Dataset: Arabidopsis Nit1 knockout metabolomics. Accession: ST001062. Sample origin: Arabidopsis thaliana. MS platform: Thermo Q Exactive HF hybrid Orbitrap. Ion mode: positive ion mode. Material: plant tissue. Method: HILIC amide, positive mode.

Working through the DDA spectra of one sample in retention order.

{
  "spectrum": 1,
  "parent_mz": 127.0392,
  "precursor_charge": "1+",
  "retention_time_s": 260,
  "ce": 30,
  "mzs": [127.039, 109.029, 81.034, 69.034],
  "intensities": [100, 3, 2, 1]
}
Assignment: Composition C6H7O3+; not identified further. (p = 1.00).
Peaks: m/z 69.034 C4H5O+ (loss of C2H2O2) | m/z 81.034 C5H5O+ (loss of CH2O2) | m/z 109.029 C6H5O2+ (loss of H2O) | m/z 127.039 C6H7O3+ precursor

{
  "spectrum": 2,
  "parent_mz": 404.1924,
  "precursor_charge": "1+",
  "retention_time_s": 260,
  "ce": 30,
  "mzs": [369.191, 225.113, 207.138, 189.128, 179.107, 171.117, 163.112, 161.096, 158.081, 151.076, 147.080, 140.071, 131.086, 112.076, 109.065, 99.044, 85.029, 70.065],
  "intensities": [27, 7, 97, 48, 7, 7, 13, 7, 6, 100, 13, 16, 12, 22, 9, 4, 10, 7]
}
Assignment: Composition C18H30NO9+; not identified further. (p = 0.94).
Peaks: m/z 85.029 C4H5O2+ | m/z 99.044 C5H7O2+ | m/z 109.065 C7H9O+ | m/z 131.086 C10H11+ | m/z 147.080 C10H11O+ | m/z 151.076 C9H11O2+ | m/z 158.081 C7H12NO3+ | m/z 161.096 C11H13O+ | m/z 163.112 C11H15O+ | m/z 171.117 C13H15+ | m/z 179.107 C11H15O2+ | m/z 189.128 C13H17O+ | m/z 207.138 C13H19O2+ | m/z 225.113 C12H17O4+

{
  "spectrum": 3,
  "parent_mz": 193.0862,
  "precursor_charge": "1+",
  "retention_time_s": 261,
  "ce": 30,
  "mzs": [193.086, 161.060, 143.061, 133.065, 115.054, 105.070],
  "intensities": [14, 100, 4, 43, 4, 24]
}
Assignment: Composition C11H13O3+; not identified further. Class: Phenols. (p = 1.00).
Peaks: m/z 105.070 C8H9+ (loss of C3H4O3) | m/z 133.065 C9H9O+ (loss of C2H4O2) | m/z 161.060 C10H9O2+ (loss of CH4O) | m/z 193.086 C11H13O3+ precursor

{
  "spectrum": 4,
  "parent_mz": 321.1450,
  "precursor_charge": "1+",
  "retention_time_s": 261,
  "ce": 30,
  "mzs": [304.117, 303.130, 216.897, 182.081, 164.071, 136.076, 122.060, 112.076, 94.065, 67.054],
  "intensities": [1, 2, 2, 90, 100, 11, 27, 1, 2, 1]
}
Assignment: Composition C16H21N2O5+; not identified further. (p = 0.98).
Peaks: m/z 122.060 C7H8NO+ | m/z 136.076 C8H10NO+ | m/z 164.071 C9H10NO2+ | m/z 182.081 C9H12NO3+

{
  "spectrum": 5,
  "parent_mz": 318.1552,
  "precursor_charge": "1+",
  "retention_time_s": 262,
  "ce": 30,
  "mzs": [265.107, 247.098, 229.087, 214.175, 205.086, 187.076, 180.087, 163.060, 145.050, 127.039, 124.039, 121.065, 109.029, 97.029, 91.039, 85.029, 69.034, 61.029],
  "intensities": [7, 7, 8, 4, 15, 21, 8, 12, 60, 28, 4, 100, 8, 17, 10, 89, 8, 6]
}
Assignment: Level 2: Salidroside | C14H20O7 | [M+NH4]+ | OCC1OC(OCCc2ccc(O)cc2)C(O)C(O)C1O Alternative with the same formula: 2-[4-(2-hydroxyethyl)phenoxy]-6-(hydroxymethyl)oxane-3,4,5-triol (OCCc1ccc(OC2OC(CO)C(O)C(O)C2O)cc1). Belongs to Organic oxygen compounds / Organooxygen compounds.
Peaks: m/z 61.029 C2H5O2+ | m/z 69.034 C4H5O+ | m/z 85.029 C4H5O2+ | m/z 91.039 C3H7O3+ | m/z 97.029 C5H5O2+ | m/z 109.029 C6H5O2+ | m/z 121.065 C8H9O+ | m/z 127.039 C6H7O3+ | m/z 145.050 C6H9O4+ | m/z 163.060 C6H11O5+ | m/z 187.076 C12H11O2+ | m/z 205.086 C12H13O3+ | m/z 229.087 C14H13O3+ (loss of H11NO4) | m/z 247.098 C14H15O4+ (loss of H9NO3)

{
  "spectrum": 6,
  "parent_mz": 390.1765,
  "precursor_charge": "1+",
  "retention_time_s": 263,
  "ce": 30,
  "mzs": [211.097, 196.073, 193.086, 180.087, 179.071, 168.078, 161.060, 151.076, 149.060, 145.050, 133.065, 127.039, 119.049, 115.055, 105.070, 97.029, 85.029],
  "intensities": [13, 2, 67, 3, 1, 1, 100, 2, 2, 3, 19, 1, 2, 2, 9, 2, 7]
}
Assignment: [M+NH4]+ of Syringin (C17H24O9); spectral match. COc1cc(C=CCO)cc(OC)c1OC1OC(CO)C(O)C(O)C1O A positional isomer or stereoisomer could give the same spectrum. (Organic oxygen compounds > Organooxygen compounds).
Peaks: m/z 85.029 C4H5O2+ | m/z 97.029 C5H5O2+ | m/z 105.070 C8H9+ | m/z 115.055 C9H7+ | m/z 119.049 C8H7O+ | m/z 127.039 C6H7O3+ | m/z 133.065 C9H9O+ | m/z 145.050 C6H9O4+ | m/z 149.060 C9H9O2+ | m/z 151.076 C9H11O2+ | m/z 161.060 C10H9O2+ | m/z 179.071 C10H11O3+ | m/z 193.086 C11H13O3+ | m/z 211.097 C11H15O4+

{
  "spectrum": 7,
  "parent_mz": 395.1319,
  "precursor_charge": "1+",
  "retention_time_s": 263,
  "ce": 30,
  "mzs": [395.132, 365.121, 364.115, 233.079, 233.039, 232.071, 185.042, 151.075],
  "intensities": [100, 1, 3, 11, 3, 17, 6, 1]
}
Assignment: [M+Na]+ of Syringin (C17H24O9); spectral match. COc1cc(C=CCO)cc(OC)c1OC1OC(CO)C(O)C(O)C1O Regioisomers cannot be ruled out by MS2. (Organic oxygen compounds / Organooxygen compounds).
Peaks: m/z 185.042 C6H10NaO5+ | m/z 232.071 C11H13NaO4+• | m/z 233.079 C11H14NaO4+ | m/z 395.132 C17H24NaO9+ precursor

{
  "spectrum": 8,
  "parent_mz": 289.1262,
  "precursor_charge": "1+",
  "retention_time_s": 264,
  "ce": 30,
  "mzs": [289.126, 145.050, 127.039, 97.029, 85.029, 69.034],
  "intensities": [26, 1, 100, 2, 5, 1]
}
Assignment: Ion C11H22NaO7+, likely [M+Na]+ of C11H22O7; structure open. Class: Fatty Acyls. This ion alone may not settle the call. (p = 0.92).
Peaks: m/z 85.029 C4H5O2+ | m/z 127.039 C6H7O3+ | m/z 289.126 C11H22NaO7+ precursor

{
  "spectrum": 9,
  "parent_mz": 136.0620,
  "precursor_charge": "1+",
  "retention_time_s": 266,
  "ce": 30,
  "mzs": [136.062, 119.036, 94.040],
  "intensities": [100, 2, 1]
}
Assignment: Composition C5H6N5+; not identified further. (p = 1.00).
Peaks: m/z 94.040 C4H4N3+ (loss of CH2N2) | m/z 119.036 C5H3N4+ (loss of NH3) | m/z 136.062 C5H6N5+ precursor

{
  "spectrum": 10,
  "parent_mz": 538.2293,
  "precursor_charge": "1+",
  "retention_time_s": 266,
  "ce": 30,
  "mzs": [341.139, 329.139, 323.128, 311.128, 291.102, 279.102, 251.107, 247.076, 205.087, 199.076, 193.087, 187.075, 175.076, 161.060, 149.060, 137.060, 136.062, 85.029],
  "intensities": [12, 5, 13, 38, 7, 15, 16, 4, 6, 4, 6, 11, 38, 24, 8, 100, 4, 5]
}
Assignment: C26H32O11, seen as [M+NH4]+. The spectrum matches Dehydrodiconiferyl alcohol 4-O-beta-D-glucopyranoside, COc1cc(C2Oc3c(OC)cc(C=CCO)cc3C2CO)ccc1OC1OC(CO)C(O)C(O)C1O (MSI level 2). Stereochemistry is not determined. Belongs to Phenylpropanoids and polyketides / 2-arylbenzofuran flavonoids.
Peaks: m/z 85.029 C4H5O2+ | m/z 137.060 C8H9O2+ | m/z 149.060 C9H9O2+ | m/z 161.060 C10H9O2+ | m/z 175.076 C11H11O2+ | m/z 187.075 C12H11O2+ | m/z 193.087 C11H13O3+ | m/z 199.076 C13H11O2+ | m/z 205.087 C12H13O3+ | m/z 247.076 C17H11O2+ | m/z 251.107 C17H15O2+ | m/z 279.102 C18H15O3+ | m/z 291.102 C19H15O3+ | m/z 311.128 C19H19O4+ | m/z 329.139 C19H21O5+ | m/z 341.139 C20H21O5+

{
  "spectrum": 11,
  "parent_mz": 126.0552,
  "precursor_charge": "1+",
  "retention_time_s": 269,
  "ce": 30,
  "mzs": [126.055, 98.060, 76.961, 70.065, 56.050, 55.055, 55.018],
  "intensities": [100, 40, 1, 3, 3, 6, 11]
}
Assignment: Composition C6H8NO2+; not identified further. (p = 1.00).
Peaks: m/z 55.018 C3H3O+ (loss of C3H5NO) | m/z 55.055 C4H7+ (loss of C2HNO2) | m/z 56.050 C3H6N+ (loss of C3H2O2) | m/z 70.065 C4H8N+ (loss of C2O2) | m/z 98.060 C5H8NO+ (loss of CO) | m/z 126.055 C6H8NO2+ precursor

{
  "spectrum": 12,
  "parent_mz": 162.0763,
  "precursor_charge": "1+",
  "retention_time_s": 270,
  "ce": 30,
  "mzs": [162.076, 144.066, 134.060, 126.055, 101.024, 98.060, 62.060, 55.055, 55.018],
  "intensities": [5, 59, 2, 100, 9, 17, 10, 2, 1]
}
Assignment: Ion C6H12NO4+, likely [M+H]+ of C6H11NO4; structure open. (p = 1.00).
Ranked candidates for C6H11NO4 [M+H]+: 4-(2-hydroxyethylamino)-4-oxobutanoic acid, O=C(O)CCC(=O)NCCO 0.32 | 4-(2-aminoethoxy)-4-oxobutanoic acid, NCCOC(=O)CCC(=O)O 0.10 | not listed 0.58
Peaks: m/z 62.060 C2H8NO+ | m/z 98.060 C5H8NO+ (loss of CH2O2 + H2O) | m/z 101.024 C4H5O3+ (loss of C2H7NO) | m/z 126.055 C6H8NO2+ (loss of 2 H2O) | m/z 144.066 C6H10NO3+ (loss of H2O) | m/z 162.076 C6H12NO4+ precursor

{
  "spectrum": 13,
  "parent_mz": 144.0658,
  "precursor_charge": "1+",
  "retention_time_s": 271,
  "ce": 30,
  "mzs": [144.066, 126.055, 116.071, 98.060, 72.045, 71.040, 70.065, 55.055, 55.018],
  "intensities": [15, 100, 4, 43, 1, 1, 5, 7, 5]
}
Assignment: Composition C6H10NO3+; not identified further. (p = 1.00).
Peaks: m/z 55.018 C3H3O+ (loss of C3H7NO2) | m/z 55.055 C4H7+ (loss of C2H3NO3) | m/z 70.065 C4H8N+ (loss of C2H2O3) | m/z 98.060 C5H8NO+ (loss of CH2O2) | m/z 116.071 C5H10NO2+ (loss of CO) | m/z 126.055 C6H8NO2+ (loss of H2O) | m/z 144.066 C6H10NO3+ precursor

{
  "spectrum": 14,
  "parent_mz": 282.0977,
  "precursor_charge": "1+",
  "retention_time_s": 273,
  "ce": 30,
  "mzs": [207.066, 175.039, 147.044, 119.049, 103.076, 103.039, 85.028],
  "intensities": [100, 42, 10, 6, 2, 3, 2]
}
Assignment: Composition C13H16NO6+; not identified further. (p = 1.00).
Peaks: m/z 119.049 C8H7O+ | m/z 147.044 C9H7O2+ | m/z 175.039 C10H7O3+ | m/z 207.066 C11H11O4+ (loss of C2H5NO2)

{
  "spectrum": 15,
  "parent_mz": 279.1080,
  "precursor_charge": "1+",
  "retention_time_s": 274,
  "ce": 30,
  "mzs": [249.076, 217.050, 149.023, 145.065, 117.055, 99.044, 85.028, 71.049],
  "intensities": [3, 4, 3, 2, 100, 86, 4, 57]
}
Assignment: Ion C11H19O8+, likely [M+H]+ of C11H18O8; structure open. (p = 0.97).
Ranked candidates for C11H18O8 [M+H]+: CC(=O)CCC(=O)OC1OC(CO)C(O)C(O)C1O (in silico) 0.09 | Tuliposide A, C=C(CCO)C(=O)OC1OC(CO)C(O)C(O)C1O 0.07 | not listed 0.84
Peaks: m/z 71.049 C4H7O+ | m/z 99.044 C5H7O2+ | m/z 117.055 C5H9O3+

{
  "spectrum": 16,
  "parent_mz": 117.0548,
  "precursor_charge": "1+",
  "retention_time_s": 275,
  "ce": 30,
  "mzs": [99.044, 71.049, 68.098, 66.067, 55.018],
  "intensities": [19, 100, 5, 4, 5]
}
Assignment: Composition C5H9O3+; not identified further. (p = 1.00).
Peaks: m/z 55.018 C3H3O+ (loss of C2H6O2) | m/z 71.049 C4H7O+ (loss of CH2O2) | m/z 99.044 C5H7O2+ (loss of H2O)

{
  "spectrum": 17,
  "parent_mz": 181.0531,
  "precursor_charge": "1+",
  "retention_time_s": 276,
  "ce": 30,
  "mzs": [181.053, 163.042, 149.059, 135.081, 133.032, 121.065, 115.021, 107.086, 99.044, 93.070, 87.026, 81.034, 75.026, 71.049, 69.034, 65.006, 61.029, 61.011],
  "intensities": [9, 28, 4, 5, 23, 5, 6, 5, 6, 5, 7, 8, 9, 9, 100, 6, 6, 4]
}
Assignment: Ion C6H13O4S+, likely [M+H]+ of C6H12O4S; structure open. (p = 0.85).
Ranked candidates for C6H12O4S [M+H]+: C[S+]([O-])C=CC(O)C(O)CO (in silico) 0.07 | 5-(hydroxymethyl)-3-methylsulfanyloxolane-2,4-diol, CSC1C(O)OC(CO)C1O 0.04 | 2-(hydroxymethyl)-4-methylsulfanyloxolane-3,4-diol, CSC1(O)COC(CO)C1O 0.03 | not listed 0.86
Peaks: m/z 61.011 C2H5S+ | m/z 61.029 C2H5O2+ | m/z 65.006 CH5OS+ | m/z 69.034 C4H5O+ | m/z 71.049 C4H7O+ | m/z 75.026 C3H7S+ | m/z 81.034 C5H5O+ | m/z 87.026 C4H7S+ (loss of C2H6O4) | m/z 99.044 C5H7O2+ (loss of CH6O2S) | m/z 115.021 C5H7OS+ (loss of CH6O3) | m/z 133.032 C5H9O2S+ (loss of CH4O2) | m/z 163.042 C6H11O3S+ (loss of H2O) | m/z 181.053 C6H13O4S+ precursor

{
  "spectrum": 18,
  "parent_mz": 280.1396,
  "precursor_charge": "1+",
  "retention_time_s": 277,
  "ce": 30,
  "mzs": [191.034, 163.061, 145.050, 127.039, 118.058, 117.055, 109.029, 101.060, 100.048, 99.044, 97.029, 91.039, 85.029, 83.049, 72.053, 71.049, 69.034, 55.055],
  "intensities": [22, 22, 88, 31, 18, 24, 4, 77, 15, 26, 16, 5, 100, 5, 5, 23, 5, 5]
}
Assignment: Ion C11H22NO7+, likely [M+NH4]+ of C11H18O7; structure open. (p = 0.99).
Peaks: m/z 55.055 C4H7+ | m/z 69.034 C4H5O+ | m/z 71.049 C4H7O+ | m/z 83.049 C5H7O+ | m/z 85.029 C4H5O2+ | m/z 91.039 C3H7O3+ | m/z 97.029 C5H5O2+ | m/z 99.044 C5H7O2+ | m/z 101.060 C5H9O2+ | m/z 117.055 C5H9O3+ | m/z 127.039 C6H7O3+ | m/z 145.050 C6H9O4+ | m/z 163.061 C6H11O5+

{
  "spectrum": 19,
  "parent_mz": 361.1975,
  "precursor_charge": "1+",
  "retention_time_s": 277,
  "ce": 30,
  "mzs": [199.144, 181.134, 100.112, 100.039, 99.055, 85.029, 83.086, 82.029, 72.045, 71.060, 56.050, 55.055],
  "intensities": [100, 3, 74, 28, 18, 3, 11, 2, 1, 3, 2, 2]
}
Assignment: Ion C16H29N2O7+, likely [M+H]+ of C16H28N2O7; structure open. (p = 0.96).
Peaks: m/z 83.086 C6H11+ | m/z 99.055 C4H7N2O+ | m/z 100.039 C4H6NO2+ | m/z 100.112 C6H14N+ | m/z 199.144 C10H19N2O2+

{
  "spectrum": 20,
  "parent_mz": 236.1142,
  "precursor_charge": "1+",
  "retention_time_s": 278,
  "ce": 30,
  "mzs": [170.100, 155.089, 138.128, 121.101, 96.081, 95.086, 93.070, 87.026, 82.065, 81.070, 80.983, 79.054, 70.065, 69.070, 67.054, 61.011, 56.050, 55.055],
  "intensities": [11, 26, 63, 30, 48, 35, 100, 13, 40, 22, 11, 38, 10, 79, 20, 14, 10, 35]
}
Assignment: Ion formula probably C10H22NOS2+. (p = 0.58).
Peaks: m/z 55.055 C4H7+ | m/z 56.050 C3H6N+ | m/z 61.011 C2H5S+ | m/z 67.054 C5H7+ | m/z 69.070 C5H9+ | m/z 70.065 C4H8N+ | m/z 79.054 C6H7+ | m/z 80.983 CH5S2+ | m/z 81.070 C6H9+ | m/z 82.065 C5H8N+ | m/z 87.026 C4H7S+ | m/z 93.070 C7H9+ | m/z 95.086 C7H11+ | m/z 96.081 C6H10N+ | m/z 121.101 C9H13+ | m/z 138.128 C9H16N+ (loss of CH6OS2) | m/z 155.089 C9H15S+ (loss of CH7NOS) | m/z 170.100 C9H16NS+ (loss of CH6OS)
